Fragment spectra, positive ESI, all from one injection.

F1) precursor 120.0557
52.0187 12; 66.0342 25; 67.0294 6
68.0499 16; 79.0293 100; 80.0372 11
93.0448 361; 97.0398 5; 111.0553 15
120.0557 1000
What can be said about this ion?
Composition C6H6N3+; not identified further. Retention 10.8 min.
Assigned peaks: 120.0557 precursor; 93.0448 C5H5N2+ loss of HCN; 79.0293 C4H3N2+ loss of C2H3N; 66.0342 C4H4N+ loss of C2H2N2

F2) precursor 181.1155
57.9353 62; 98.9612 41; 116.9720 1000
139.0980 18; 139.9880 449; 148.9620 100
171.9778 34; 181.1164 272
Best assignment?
Unassigned. Retention 11.7 min.

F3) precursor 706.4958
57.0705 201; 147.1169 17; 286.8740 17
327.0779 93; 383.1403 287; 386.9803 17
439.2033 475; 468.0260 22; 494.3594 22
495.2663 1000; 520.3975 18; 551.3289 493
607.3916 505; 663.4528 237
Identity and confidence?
Unassigned. Retention 10.3 min.

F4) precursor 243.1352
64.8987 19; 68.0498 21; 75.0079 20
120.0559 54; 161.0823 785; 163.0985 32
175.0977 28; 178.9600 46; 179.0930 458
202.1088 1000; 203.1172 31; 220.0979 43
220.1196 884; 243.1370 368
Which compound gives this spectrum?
Composition C12H15N6+; not identified further. Another ion of the same compound would help confirm this. Retention 11.3 min.
Assigned peaks: 243.1370 precursor; 202.1088 C10H12N5+ loss of C2H3N; 161.0823 C8H9N4+ loss of C4H6N2; 120.0559 C6H6N3+ loss of C6H9N3

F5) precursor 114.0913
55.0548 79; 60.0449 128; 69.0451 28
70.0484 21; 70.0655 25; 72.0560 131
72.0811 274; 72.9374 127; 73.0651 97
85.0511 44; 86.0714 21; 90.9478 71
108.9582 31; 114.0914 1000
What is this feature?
Composition C6H12NO+; not identified further. Retention 11.8 min.
Assigned peaks: 114.0914 precursor; 73.0651 C4H9O+ loss of C2H3N; 72.0811 C4H10N+ loss of C2H2O; 70.0655 C4H8N+ loss of C2H4O; 60.0449 C2H6NO+ loss of C4H6; 55.0548 C4H7+ loss of C2H5NO

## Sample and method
Source: Homo sapiens
Instrument: Q Exactive
Preparation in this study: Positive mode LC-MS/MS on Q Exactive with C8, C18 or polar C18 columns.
Run details: method: positive mode, polar C18 column, Q Exactive
Data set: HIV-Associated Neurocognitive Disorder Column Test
